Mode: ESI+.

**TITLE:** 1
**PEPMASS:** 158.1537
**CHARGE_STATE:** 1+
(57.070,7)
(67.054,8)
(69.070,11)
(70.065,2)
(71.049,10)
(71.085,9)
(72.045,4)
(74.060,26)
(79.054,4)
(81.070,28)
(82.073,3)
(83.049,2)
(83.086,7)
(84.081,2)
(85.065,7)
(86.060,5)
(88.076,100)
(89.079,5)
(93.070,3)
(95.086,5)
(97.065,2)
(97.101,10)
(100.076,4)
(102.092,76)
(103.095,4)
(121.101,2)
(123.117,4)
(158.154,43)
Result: Fragments: 102.092 C5H12NO+, 97.101 C7H13+, 88.076 C4H10NO+, 81.070 C6H9+, 74.060 C3H8NO+, 69.070 C5H9+. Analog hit: Perlargonic acid | CCCCCCCCC(=O)O | [M+H]+ | delta -0.9840 | +HN -O. Formula C9H19NO, [M+H]+. Reads as O replaced by NH (such as acid to amide). The link is tentative. Observed at 967 s.

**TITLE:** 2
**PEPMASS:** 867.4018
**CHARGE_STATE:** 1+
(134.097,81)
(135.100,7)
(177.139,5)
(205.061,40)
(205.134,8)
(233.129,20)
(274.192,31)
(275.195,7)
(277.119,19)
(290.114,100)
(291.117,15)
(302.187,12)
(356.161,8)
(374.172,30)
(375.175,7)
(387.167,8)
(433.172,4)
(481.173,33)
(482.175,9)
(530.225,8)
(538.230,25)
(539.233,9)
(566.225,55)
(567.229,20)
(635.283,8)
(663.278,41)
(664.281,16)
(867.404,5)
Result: Fragment formulas: 566.225 C28H32N5O8+, 290.114 C14H16N3O4+, 134.097 C9H12N+. Level 3: C45H54N8O10 | [M+H]+ | Pristinamycin IA or isomer | CCC1NC(=O)C(NC(=O)c2ncccc2O)C(C)OC(=O)C(c2ccccc2)NC(=O)C2CC(=O)CCN2C(=O)C(Cc2ccc(N(C)C)cc2)N(C)C(=O)C2CCCN2C1=O. Observed at 987 s.

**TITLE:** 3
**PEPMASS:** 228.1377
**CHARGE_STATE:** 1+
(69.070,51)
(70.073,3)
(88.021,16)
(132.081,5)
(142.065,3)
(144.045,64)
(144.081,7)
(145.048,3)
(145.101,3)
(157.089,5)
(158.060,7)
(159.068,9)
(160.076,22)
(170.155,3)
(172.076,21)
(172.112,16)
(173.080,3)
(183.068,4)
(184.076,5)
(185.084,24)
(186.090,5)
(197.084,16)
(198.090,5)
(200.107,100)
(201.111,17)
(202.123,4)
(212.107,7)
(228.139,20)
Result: Assigned ions: 200.107 C13H14NO+, 172.112 C12H14N+, 172.076 C11H10NO+, 160.076 C10H10NO+, 144.045 C9H6NO+, 69.070 C5H9+. Ion formula C15H18NO+; adduct and structure open. Observed at 997 s.

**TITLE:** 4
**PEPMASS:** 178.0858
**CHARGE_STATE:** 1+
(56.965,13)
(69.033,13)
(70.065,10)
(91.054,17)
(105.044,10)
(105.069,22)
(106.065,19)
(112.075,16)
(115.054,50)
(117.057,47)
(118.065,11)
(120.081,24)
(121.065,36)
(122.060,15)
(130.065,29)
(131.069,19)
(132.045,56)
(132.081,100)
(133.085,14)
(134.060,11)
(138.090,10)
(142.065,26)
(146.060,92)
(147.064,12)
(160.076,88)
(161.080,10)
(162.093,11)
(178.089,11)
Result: Fragment formulas: 146.060 C9H8NO+, 132.081 C9H10N+. Ion formula C10H12NO2+; adduct and structure open. Observed at 1000 s.

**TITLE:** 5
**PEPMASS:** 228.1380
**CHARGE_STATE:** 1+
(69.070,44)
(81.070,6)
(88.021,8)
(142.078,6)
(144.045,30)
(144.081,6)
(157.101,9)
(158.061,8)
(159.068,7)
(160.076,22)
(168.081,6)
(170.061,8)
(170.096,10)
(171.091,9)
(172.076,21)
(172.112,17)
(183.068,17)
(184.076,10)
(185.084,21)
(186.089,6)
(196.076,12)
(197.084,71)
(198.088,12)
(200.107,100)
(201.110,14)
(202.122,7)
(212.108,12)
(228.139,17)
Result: Fragment formulas: 200.107 C13H14NO+, 160.076 C10H10NO+, 144.045 C9H6NO+, 69.070 C5H9+. Ion formula C15H18NO+; adduct and structure open. Observed at 1001 s.

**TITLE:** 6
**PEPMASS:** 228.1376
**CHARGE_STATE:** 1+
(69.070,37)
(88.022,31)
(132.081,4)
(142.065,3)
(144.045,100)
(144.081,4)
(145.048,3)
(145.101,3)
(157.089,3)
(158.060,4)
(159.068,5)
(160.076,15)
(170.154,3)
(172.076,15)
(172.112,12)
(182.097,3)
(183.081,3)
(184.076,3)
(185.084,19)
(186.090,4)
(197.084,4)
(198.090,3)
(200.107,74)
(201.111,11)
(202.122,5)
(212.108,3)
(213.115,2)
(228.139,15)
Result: Assigned ions: 200.107 C13H14NO+, 144.045 C9H6NO+. Ion formula C15H18NO+; adduct and structure open. Observed at 995 s.

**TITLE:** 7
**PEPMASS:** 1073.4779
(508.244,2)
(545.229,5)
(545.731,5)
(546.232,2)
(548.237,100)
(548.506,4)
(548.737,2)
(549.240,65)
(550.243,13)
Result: No annotation. Observed at 975 s.

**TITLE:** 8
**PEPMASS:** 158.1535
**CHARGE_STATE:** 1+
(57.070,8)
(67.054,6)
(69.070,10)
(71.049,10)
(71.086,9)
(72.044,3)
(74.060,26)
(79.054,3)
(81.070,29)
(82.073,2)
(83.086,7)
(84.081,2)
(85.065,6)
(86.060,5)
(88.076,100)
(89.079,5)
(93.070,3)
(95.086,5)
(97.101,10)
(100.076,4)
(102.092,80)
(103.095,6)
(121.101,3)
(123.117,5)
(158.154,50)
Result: Fragment formulas: 102.092 C5H12NO+, 88.076 C4H10NO+. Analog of Perlargonic acid (CCCCCCCCC(=O)O); mass difference -0.9840, +HN -O. Ion C9H20NO+, neutral C9H19NO. Most simply O replaced by NH (such as acid to amide), position undetermined. The link is tentative. Observed at 969 s.

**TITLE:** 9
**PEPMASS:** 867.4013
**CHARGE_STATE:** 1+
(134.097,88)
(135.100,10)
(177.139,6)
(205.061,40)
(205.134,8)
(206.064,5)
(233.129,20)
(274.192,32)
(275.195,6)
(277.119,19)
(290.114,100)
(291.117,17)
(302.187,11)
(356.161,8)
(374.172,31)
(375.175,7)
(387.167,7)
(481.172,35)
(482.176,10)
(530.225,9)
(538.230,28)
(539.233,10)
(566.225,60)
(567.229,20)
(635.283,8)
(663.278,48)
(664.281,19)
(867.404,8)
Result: Peaks explained: 663.278 C33H39N6O9+, 566.225 C28H32N5O8+, 290.114 C14H16N3O4+, 134.097 C9H12N+. [M+H]+ of C45H54N8O10. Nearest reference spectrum Pristinamycin IA, CCC1NC(=O)C(NC(=O)c2ncccc2O)C(C)OC(=O)C(c2ccccc2)NC(=O)C2CC(=O)CCN2C(=O)C(Cc2ccc(N(C)C)cc2)N(C)C(=O)C2CCCN2C1=O; the fit is partial, so an isomer is as likely. Observed at 989 s.

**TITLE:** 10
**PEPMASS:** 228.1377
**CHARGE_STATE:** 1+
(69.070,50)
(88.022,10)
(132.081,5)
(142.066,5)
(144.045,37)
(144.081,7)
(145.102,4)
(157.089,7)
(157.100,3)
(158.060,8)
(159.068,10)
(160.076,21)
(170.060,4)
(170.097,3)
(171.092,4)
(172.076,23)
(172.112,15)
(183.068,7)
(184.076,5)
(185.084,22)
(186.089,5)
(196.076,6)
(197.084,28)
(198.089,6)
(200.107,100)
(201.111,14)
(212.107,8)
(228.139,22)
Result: Fragments: 200.107 C13H14NO+, 172.076 C11H10NO+, 144.045 C9H6NO+, 69.070 C5H9+. Ion formula C15H18NO+; adduct and structure open. Observed at 998 s.

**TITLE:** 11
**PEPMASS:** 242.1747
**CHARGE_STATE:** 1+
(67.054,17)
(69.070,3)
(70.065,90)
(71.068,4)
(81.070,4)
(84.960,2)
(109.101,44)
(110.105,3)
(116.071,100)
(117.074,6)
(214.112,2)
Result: Assigned ions: 116.071 C5H10NO2+, 109.101 C8H13+, 81.070 C6H9+, 70.065 C4H8N+, 67.054 C5H7+. Ion C13H24NO3+, likely [M+H]+ of C13H23NO3; structure open. Class: Carboxylic acids and derivatives. Observed at 982 s.
Structure candidates for C13H23NO3 [M+H]+, most likely first: CC(C)CCCCC(=O)N1CCCC1C(=O)O (in silico) (12%); CCC(C)CCCC(=O)N1CCCC1C(=O)O (in silico) (3%); none of these (85%)

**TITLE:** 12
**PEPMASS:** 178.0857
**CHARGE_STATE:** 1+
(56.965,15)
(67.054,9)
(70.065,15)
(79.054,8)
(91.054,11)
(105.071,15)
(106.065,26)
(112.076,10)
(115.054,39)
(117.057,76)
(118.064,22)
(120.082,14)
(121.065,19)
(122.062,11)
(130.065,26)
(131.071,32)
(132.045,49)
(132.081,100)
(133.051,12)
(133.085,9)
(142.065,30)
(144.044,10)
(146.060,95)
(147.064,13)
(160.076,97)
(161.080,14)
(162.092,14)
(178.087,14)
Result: Fragments: 160.076 C10H10NO+, 146.060 C9H8NO+, 132.081 C9H10N+, 132.045 C8H6NO+. Ion formula C10H12NO2+; adduct and structure open. Observed at 997 s.

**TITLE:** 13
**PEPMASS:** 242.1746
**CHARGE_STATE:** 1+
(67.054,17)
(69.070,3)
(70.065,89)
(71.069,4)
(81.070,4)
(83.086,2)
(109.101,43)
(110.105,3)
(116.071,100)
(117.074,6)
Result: Fragment formulas: 116.071 C5H10NO2+, 109.101 C8H13+, 70.065 C4H8N+. Ion C13H24NO3+, likely [M+H]+ of C13H23NO3; structure open. Observed at 981 s.
Structure candidates for C13H23NO3 [M+H]+, most likely first: CC(C)CCCCC(=O)N1CCCC1C(=O)O (in silico) (12%); CCC(C)CCCC(=O)N1CCCC1C(=O)O (in silico) (3%); none of these (85%)

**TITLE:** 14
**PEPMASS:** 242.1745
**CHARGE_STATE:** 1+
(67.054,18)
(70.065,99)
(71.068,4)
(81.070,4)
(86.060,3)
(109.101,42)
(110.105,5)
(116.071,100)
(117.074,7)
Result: Fragments: 116.071 C5H10NO2+, 109.101 C8H13+, 70.065 C4H8N+, 67.054 C5H7+. Ion C13H24NO3+, likely [M+H]+ of C13H23NO3; structure open. Observed at 979 s.
Structure candidates for C13H23NO3 [M+H]+, most likely first: CC(C)CCCCC(=O)N1CCCC1C(=O)O (in silico) (12%); CCC(C)CCCC(=O)N1CCCC1C(=O)O (in silico) (3%); none of these (85%)

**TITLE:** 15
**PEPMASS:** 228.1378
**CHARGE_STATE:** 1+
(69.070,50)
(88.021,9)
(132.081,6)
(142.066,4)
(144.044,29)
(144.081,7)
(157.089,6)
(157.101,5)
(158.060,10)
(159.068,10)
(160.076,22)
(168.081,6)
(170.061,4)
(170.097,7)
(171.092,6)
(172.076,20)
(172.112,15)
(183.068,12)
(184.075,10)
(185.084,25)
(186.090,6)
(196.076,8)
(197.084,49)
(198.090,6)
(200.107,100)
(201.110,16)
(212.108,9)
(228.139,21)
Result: Fragment formulas: 200.107 C13H14NO+, 69.070 C5H9+. Ion formula C15H18NO+; adduct and structure open. Observed at 999 s.

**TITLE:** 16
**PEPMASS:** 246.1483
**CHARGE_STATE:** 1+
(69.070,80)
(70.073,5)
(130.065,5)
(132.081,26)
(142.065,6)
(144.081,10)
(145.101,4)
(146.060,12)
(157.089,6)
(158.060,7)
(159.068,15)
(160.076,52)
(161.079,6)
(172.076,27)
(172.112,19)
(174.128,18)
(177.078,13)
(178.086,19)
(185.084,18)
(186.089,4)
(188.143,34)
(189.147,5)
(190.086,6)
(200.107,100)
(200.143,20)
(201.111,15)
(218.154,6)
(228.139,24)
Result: Assigned ions: 200.107 C13H14NO+, 188.143 C13H18N+, 172.076 C11H10NO+, 160.076 C10H10NO+, 132.081 C9H10N+, 69.070 C5H9+. Ion formula C15H20NO2+; adduct and structure open. Observed at 998 s.

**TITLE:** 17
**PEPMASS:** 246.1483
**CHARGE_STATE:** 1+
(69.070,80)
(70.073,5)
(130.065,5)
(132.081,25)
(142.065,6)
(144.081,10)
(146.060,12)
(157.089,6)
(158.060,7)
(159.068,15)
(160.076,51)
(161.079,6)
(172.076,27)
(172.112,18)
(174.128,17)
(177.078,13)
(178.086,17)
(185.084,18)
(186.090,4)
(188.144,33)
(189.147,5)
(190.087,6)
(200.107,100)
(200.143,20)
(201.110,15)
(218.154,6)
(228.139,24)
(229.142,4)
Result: Ion formula C15H20NO2+; adduct and structure open. Observed at 996 s.

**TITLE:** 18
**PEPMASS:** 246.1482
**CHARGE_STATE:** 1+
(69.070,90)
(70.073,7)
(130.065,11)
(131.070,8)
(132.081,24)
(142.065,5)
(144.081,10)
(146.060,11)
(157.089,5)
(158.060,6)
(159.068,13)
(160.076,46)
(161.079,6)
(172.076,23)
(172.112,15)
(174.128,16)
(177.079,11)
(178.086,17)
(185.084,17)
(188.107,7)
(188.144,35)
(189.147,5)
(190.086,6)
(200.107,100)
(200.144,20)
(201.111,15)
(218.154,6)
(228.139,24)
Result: Ion formula C15H20NO2+; adduct and structure open. Observed at 992 s.

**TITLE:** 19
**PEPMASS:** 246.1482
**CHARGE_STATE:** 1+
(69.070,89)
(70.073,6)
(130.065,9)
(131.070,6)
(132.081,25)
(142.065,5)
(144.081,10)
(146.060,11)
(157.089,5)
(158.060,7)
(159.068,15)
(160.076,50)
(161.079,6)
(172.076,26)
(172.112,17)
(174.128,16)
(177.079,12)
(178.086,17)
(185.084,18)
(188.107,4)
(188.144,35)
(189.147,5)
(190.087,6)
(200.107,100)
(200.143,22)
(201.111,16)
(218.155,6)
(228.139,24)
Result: Peaks explained: 200.107 C13H14NO+, 188.144 C13H18N+, 172.076 C11H10NO+, 160.076 C10H10NO+, 132.081 C9H10N+, 69.070 C5H9+. Ion formula C15H20NO2+; adduct and structure open. Observed at 993 s.

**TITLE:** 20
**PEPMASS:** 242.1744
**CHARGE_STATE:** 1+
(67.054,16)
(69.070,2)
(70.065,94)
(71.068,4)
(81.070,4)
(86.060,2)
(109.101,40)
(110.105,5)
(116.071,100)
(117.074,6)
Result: Assigned ions: 116.071 C5H10NO2+, 109.101 C8H13+, 81.070 C6H9+, 70.065 C4H8N+, 67.054 C5H7+. Ion C13H24NO3+, likely [M+H]+ of C13H23NO3; structure open. Observed at 978 s.
Structure candidates for C13H23NO3 [M+H]+, most likely first: CC(C)CCCCC(=O)N1CCCC1C(=O)O (in silico) (12%); CCC(C)CCCC(=O)N1CCCC1C(=O)O (in silico) (3%); none of these (85%)

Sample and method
Organism or sample type: Streptomyces
Instrument: maXis
Preparation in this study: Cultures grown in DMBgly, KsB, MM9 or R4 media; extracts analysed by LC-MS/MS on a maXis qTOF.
Sample: strain: SW4; medium: R4
Study: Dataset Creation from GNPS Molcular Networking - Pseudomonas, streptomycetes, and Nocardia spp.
